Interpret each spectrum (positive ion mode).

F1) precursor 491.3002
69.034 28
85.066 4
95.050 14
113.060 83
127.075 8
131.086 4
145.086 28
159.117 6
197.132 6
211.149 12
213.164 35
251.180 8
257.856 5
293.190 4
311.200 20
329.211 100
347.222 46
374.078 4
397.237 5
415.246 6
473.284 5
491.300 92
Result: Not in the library, but it fragments like Periplocymarin (COC1CC(OC2CCC3(C)C4CCC5(C)C(C6=CC(=O)OC6)CCC5(O)C4CCC3(O)C2)OC(C)C1O) offset by -44.0262 = -C2H4O. So [M+H]+ of C28H42O7. The scaffold is a hypothesis. RT 6.8 min.
Peak assignments: 69.034: C4H5O+; 95.050: C6H7O+; 113.060: C6H9O2+; 145.086: C7H13O3+; 311.200: C21H27O2+; 329.211: C21H29O3+; 347.222: C21H31O4+; 491.300: precursor

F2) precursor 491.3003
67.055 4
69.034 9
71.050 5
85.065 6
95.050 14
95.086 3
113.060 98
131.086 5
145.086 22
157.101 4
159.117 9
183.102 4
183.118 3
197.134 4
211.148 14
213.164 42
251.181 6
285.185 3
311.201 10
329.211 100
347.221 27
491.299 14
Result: Composition C28H43O7+; not identified further. Estimated probability 1.00. RT 6.8 min.
Chance of each structure for C28H42O7 [M+H]+: 0.18 COC1CC(OC2CCC3(C)C(=CCC4C3CCC3(C)C5C6COC43OC5CO6)C2)OC(C)C1O; 0.82 other
Peak assignments: 67.055: C5H7+; 69.034: C4H5O+; 71.050: C4H7O+; 85.065: C5H9O+; 95.050: C6H7O+; 113.060: C6H9O2+; 131.086: C10H11+; 145.086: C7H13O3+; 159.117: C12H15+; 183.102: C10H15O3+; 211.148: C16H19+; 213.164: C16H21+; 251.181: C19H23+; 311.201: C21H27O2+; 329.211: C21H29O3+; 347.221: C21H31O4+; 491.299: precursor

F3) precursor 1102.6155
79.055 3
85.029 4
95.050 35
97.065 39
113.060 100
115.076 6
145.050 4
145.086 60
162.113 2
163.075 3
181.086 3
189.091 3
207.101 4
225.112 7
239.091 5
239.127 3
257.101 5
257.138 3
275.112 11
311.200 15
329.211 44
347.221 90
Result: Likely formula C55H88O21 ([M+NH4]+, ion C55H92NO21+). Estimated probability 0.96. RT 6.8 min.
Chance of each structure for C55H88O21 [M+NH4]+: 0.13 COC1CC(OC2CCC3(C)C(=CCC45OC(C)C6CCC(=O)C6(C)C(CC43)O5)C2)OC(C)C1OC1CC(OC)C(OC2CC(OC)C(OC3CC(OC)C(OC4OC(CO)C(O)C(O)C4O)C(C)O3)C(C)O2)C(C)O1; 0.87 other
Peak assignments: 95.050: C6H7O+; 97.065: C6H9O+; 113.060: C6H9O2+; 115.076: C6H11O2+; 145.086: C7H13O3+; 207.101: C12H15O3+; 225.112: C12H17O4+; 239.091: C12H15O5+; 257.101: C12H17O6+; 275.112: C12H19O7+; 311.200: C21H27O2+; 329.211: C21H29O3+; 347.221: C21H31O4+

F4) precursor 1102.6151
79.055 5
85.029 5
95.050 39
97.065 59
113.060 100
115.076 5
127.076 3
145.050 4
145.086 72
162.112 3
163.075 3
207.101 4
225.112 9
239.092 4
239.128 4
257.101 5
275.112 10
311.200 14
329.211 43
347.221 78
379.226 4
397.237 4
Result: Likely formula C55H88O21 ([M+NH4]+, ion C55H92NO21+). Estimated probability 0.96. RT 6.8 min.
Chance of each structure for C55H88O21 [M+NH4]+: 0.13 COC1CC(OC2CCC3(C)C(=CCC45OC(C)C6CCC(=O)C6(C)C(CC43)O5)C2)OC(C)C1OC1CC(OC)C(OC2CC(OC)C(OC3CC(OC)C(OC4OC(CO)C(O)C(O)C4O)C(C)O3)C(C)O2)C(C)O1; 0.87 other
Peak assignments: 79.055: C6H7+; 85.029: C4H5O2+; 95.050: C6H7O+; 97.065: C6H9O+; 113.060: C6H9O2+; 115.076: C6H11O2+; 145.050: C6H9O4+; 145.086: C7H13O3+; 207.101: C12H15O3+; 225.112: C12H17O4+; 239.092: C12H15O5+; 239.128: C13H19O4+; 257.101: C12H17O6+; 275.112: C12H19O7+; 311.200: C21H27O2+; 329.211: C21H29O3+; 347.221: C21H31O4+; 379.226: C25H31O3+; 397.237: C25H33O4+

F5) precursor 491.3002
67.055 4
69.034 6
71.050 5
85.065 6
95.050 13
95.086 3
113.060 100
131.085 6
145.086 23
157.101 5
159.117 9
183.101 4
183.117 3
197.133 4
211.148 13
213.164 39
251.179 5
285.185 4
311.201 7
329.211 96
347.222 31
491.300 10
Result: Composition C28H43O7+; not identified further. Estimated probability 1.00. RT 6.8 min.
Chance of each structure for C28H42O7 [M+H]+: 0.18 COC1CC(OC2CCC3(C)C(=CCC4C3CCC3(C)C5C6COC43OC5CO6)C2)OC(C)C1O; 0.82 other
Peak assignments: 67.055: C5H7+; 69.034: C4H5O+; 71.050: C4H7O+; 85.065: C5H9O+; 95.050: C6H7O+; 113.060: C6H9O2+; 131.085: C10H11+; 145.086: C7H13O3+; 157.101: C12H13+; 159.117: C12H15+; 183.101: C10H15O3+; 211.148: C16H19+; 213.164: C16H21+; 251.179: C19H23+; 311.201: C21H27O2+; 329.211: C21H29O3+; 347.222: C21H31O4+; 491.300: precursor

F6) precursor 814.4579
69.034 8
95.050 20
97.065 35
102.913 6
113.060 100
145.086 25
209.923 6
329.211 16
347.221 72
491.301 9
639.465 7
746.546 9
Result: Likely formula C41H64O15 ([M+NH4]+, ion C41H68NO15+). Likely class: Steroids and steroid derivatives. Estimated probability 0.98. RT 6.8 min.
Peak assignments: 69.034: C4H5O+; 95.050: C6H7O+; 97.065: C6H9O+; 113.060: C6H9O2+; 145.086: C7H13O3+; 329.211: C21H29O3+; 347.221: C21H31O4+; 491.301: C28H43O7+; 639.465: C40H63O6+

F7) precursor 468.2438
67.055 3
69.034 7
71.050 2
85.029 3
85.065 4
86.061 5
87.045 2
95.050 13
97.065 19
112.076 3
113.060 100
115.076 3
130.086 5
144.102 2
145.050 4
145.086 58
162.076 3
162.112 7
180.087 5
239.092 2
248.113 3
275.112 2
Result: Composition C20H38NO11+; not identified further. Likely class: Organooxygen compounds. Estimated probability 0.97. RT 6.7 min.
Peak assignments: 69.034: C4H5O+; 85.065: C5H9O+; 95.050: C6H7O+; 97.065: C6H9O+; 113.060: C6H9O2+; 145.086: C7H13O3+; 162.112: C7H16NO3+; 180.087: C6H14NO5+

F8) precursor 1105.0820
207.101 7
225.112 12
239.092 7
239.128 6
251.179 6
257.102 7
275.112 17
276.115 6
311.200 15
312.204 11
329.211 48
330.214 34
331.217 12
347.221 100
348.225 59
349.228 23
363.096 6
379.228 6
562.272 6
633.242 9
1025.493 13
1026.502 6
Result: No confident match or formula. RT 6.8 min.

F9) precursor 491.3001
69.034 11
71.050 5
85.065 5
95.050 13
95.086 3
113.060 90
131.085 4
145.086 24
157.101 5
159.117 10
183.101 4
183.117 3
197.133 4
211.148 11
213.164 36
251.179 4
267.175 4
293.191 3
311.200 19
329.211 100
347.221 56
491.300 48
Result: Composition C28H43O7+; not identified further. Estimated probability 1.00. RT 6.7 min.
Peak assignments: 69.034: C4H5O+; 71.050: C4H7O+; 85.065: C5H9O+; 95.050: C6H7O+; 113.060: C6H9O2+; 131.085: C10H11+; 145.086: C7H13O3+; 157.101: C12H13+; 159.117: C12H15+; 211.148: C16H19+; 213.164: C16H21+; 251.179: C19H23+; 311.200: C21H27O2+; 329.211: C21H29O3+; 347.221: C21H31O4+; 491.300: precursor

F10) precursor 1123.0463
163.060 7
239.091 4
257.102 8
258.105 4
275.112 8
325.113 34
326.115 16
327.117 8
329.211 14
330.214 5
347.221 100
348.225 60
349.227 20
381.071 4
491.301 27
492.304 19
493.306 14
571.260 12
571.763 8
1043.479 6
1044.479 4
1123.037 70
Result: Not annotated. RT 6.9 min.

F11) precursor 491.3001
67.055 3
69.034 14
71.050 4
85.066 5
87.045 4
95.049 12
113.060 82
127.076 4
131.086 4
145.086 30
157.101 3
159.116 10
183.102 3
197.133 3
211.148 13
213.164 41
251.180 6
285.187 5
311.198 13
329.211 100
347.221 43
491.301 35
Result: Composition C28H43O7+; not identified further. Estimated probability 1.00. RT 6.9 min.
Peak assignments: 69.034: C4H5O+; 85.066: C5H9O+; 95.049: C6H7O+; 113.060: C6H9O2+; 127.076: C7H11O2+; 131.086: C10H11+; 145.086: C7H13O3+; 159.116: C12H15+; 211.148: C16H19+; 213.164: C16H21+; 251.180: C19H23+; 285.187: C19H25O2+; 329.211: C21H29O3+; 347.221: C21H31O4+; 491.301: precursor

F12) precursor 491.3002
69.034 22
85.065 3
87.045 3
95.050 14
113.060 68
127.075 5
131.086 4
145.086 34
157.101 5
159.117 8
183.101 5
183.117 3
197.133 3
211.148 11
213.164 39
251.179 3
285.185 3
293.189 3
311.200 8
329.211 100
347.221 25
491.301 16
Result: Composition C28H43O7+; not identified further. Estimated probability 1.00. RT 6.9 min.
Peak assignments: 69.034: C4H5O+; 95.050: C6H7O+; 113.060: C6H9O2+; 127.075: C7H11O2+; 131.086: C10H11+; 145.086: C7H13O3+; 157.101: C12H13+; 159.117: C12H15+; 183.101: C10H15O3+; 211.148: C16H19+; 213.164: C16H21+; 311.200: C21H27O2+; 329.211: C21H29O3+; 347.221: C21H31O4+; 491.301: precursor

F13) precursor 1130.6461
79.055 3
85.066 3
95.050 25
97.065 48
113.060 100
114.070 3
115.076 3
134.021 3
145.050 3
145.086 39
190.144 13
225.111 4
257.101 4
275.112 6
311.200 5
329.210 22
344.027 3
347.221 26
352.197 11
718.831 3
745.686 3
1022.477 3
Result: Likely formula C57H92O21 ([M+NH4]+, ion C57H96NO21+). Estimated probability 0.92. RT 6.8 min.
Peak assignments: 95.050: C6H7O+; 97.065: C6H9O+; 113.060: C6H9O2+; 145.086: C7H13O3+; 190.144: C9H20NO3+; 275.112: C12H19O7+; 311.200: C21H27O2+; 329.210: C21H29O3+; 347.221: C21H31O4+; 352.197: C15H30NO8+

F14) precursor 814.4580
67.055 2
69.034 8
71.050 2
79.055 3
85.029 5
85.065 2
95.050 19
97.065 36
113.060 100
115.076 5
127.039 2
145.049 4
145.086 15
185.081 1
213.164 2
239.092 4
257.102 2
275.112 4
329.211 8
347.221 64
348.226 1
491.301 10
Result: Likely formula C41H64O15 ([M+NH4]+, ion C41H68NO15+). Likely class: Steroids and steroid derivatives. Estimated probability 1.00. RT 6.8 min.
Peak assignments: 69.034: C4H5O+; 85.029: C4H5O2+; 95.050: C6H7O+; 97.065: C6H9O+; 113.060: C6H9O2+; 115.076: C6H11O2+; 145.086: C7H13O3+; 329.211: C21H29O3+; 347.221: C21H31O4+; 491.301: C28H43O7+

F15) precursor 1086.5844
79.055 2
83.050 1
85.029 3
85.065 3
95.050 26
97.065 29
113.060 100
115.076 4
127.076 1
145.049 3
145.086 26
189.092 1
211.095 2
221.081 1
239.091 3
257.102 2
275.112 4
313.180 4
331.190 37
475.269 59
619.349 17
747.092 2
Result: Likely formula C54H84O21 ([M+NH4]+, ion C54H88NO21+). Likely class: Organooxygen compounds. Estimated probability 0.98. RT 6.9 min.
Chance of each structure for C54H84O21 [M+NH4]+: 0.13 COC1CC(OC2CC3=CCC4C(=O)C(c5ccoc5C)CCC4C3(C)CC2O)OC(C)C1OC1CC(OC)C(OC2CC(OC)C(OC3CC(OC)C(OC4OC(CO)C(O)C(O)C4O)C(C)O3)C(C)O2)C(C)O1 (in silico); 0.87 other
Peak assignments: 95.050: C6H7O+; 97.065: C6H9O+; 113.060: C6H9O2+; 145.086: C7H13O3+; 313.180: C20H25O3+; 331.190: C20H27O4+; 475.269: C27H39O7+; 619.349: C34H51O10+

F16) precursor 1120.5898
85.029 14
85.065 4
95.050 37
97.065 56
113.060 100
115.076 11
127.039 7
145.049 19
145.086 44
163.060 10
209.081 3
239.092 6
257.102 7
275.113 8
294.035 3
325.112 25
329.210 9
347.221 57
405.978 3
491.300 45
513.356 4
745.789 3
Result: Likely formula C54H86O23 ([M+NH4]+, ion C54H90NO23+). Likely class: Organooxygen compounds. Estimated probability 0.97. RT 6.8 min.
Chance of each structure for C54H86O23 [M+NH4]+: 0.06 COC1CC(OC2CCC3(C)C(=CCC4C3CCC3(C)C5C6COC5(C)OC43O6)C2)OC(C)C1OC1CC(OC)C(OC2CC(OC)C(OC3OC(COC4OC(CO)C(O)C(O)C4O)C(O)C(O)C3O)C(C)O2)C(C)O1 (in silico); 0.04 COC1CC(OC2CCC3(C)C(=CCC4C3CCC3(C)C5C6COC5(C)OC43O6)C2)OC(C)C1OC1CC(OC)C(OC2CC(OC)C(OC3OC(CO)C(OC4OC(CO)C(O)C(O)C4O)C(O)C3O)C(C)O2)C(C)O1 (in silico); 0.90 other
Peak assignments: 85.029: C4H5O2+; 85.065: C5H9O+; 95.050: C6H7O+; 97.065: C6H9O+; 113.060: C6H9O2+; 115.076: C6H11O2+; 127.039: C6H7O3+; 145.049: C6H9O4+; 145.086: C7H13O3+; 163.060: C6H11O5+; 239.092: C12H15O5+; 257.102: C12H17O6+; 275.113: C12H19O7+; 325.112: C12H21O10+; 329.210: C21H29O3+; 347.221: C21H31O4+; 491.300: C28H43O7+

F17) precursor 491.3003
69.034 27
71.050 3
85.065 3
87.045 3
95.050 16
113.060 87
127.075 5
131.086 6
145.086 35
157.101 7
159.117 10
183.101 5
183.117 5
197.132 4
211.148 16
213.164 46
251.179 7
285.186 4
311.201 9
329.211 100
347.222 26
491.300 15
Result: Composition C28H43O7+; not identified further. Estimated probability 1.00. RT 6.9 min.
Peak assignments: 69.034: C4H5O+; 95.050: C6H7O+; 113.060: C6H9O2+; 127.075: C7H11O2+; 131.086: C10H11+; 145.086: C7H13O3+; 157.101: C12H13+; 159.117: C12H15+; 183.101: C10H15O3+; 183.117: C14H15+; 197.132: C15H17+; 211.148: C16H19+; 213.164: C16H21+; 251.179: C19H23+; 285.186: C19H25O2+; 311.201: C21H27O2+; 329.211: C21H29O3+; 347.222: C21H31O4+; 491.300: precursor

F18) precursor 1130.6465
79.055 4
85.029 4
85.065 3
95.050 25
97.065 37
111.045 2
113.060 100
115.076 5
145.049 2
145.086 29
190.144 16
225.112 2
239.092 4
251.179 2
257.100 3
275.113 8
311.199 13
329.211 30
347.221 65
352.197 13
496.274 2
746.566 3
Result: Likely formula C57H92O21 ([M+NH4]+, ion C57H96NO21+). Estimated probability 0.92. RT 6.7 min.
Peak assignments: 95.050: C6H7O+; 97.065: C6H9O+; 113.060: C6H9O2+; 115.076: C6H11O2+; 145.086: C7H13O3+; 190.144: C9H20NO3+; 239.092: C12H15O5+; 275.113: C12H19O7+; 311.199: C21H27O2+; 329.211: C21H29O3+; 347.221: C21H31O4+; 352.197: C15H30NO8+

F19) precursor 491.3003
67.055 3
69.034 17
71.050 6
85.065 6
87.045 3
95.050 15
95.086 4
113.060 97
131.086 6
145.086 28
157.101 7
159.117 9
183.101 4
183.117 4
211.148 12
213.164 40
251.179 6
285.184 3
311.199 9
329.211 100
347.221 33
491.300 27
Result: Composition C28H43O7+; not identified further. Estimated probability 1.00. RT 6.8 min.
Peak assignments: 69.034: C4H5O+; 71.050: C4H7O+; 85.065: C5H9O+; 95.050: C6H7O+; 95.086: C7H11+; 113.060: C6H9O2+; 131.086: C10H11+; 145.086: C7H13O3+; 157.101: C12H13+; 159.117: C12H15+; 183.101: C10H15O3+; 183.117: C14H15+; 211.148: C16H19+; 213.164: C16H21+; 251.179: C19H23+; 329.211: C21H29O3+; 347.221: C21H31O4+; 491.300: precursor

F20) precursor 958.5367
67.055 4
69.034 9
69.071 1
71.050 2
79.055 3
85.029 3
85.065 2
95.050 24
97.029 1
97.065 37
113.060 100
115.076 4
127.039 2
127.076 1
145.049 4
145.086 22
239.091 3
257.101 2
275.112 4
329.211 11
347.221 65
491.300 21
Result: Likely formula C48H76O18 ([M+NH4]+, ion C48H80NO18+). Estimated probability 0.99. RT 6.9 min.
Chance of each structure for C48H76O18 [M+NH4]+: 0.09 COC1CC(OC2CCC3(C)C(=CCC4C3CCC3(C)C5C6COC5(C)OC43O6)C2)OC(C)C1OC1CC(OC)C(OC2CC(OC)C(OC3OC(CO)C(O)C(O)C3O)C(C)O2)C(C)O1 (in silico); 0.07 COC1CC(OC2CCC3(C)C(=CCC45OC(C)C6CCC(=O)C6(C)C(CC43)O5)C2)OC(C)C1OC1CC(OC)C(OC2CC(OC)C(OC3OC(CO)C(O)C(O)C3O)C(C)O2)C(C)O1 (in silico); 0.84 other
Peak assignments: 69.034: C4H5O+; 95.050: C6H7O+; 97.065: C6H9O+; 113.060: C6H9O2+; 115.076: C6H11O2+; 145.086: C7H13O3+; 329.211: C21H29O3+; 347.221: C21H31O4+; 491.300: C28H43O7+

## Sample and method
Sample origin: Pachypodium horombense
MS platform: Orbitrap Fusion
Sample: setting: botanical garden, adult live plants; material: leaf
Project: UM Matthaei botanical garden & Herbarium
